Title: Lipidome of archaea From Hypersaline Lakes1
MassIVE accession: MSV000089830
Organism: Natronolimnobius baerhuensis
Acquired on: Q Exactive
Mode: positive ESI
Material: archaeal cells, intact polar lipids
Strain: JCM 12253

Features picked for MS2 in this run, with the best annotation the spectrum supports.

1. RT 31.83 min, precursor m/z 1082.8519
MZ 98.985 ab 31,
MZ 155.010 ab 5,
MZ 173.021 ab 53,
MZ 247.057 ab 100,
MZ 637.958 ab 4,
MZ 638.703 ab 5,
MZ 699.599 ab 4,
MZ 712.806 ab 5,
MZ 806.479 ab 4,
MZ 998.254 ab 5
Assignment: Not annotated.

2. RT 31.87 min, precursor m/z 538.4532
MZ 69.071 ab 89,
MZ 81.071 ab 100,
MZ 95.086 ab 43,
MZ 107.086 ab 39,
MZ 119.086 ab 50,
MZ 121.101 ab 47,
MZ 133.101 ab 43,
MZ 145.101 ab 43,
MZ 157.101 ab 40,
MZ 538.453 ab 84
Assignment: Peaks explained: 81.071 C6H9+, 69.071 C5H9+. The ion is best explained as C40H58+.

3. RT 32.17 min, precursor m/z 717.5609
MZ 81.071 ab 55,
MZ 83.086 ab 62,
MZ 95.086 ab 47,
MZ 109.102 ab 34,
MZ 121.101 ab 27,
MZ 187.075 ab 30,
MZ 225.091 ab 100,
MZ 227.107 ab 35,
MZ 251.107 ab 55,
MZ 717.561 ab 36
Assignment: Peaks explained: 225.091 C15H13O2+, 83.086 C6H11+. The ion is C51H73O2+. Class: Prenol lipids. (p = 0.95)
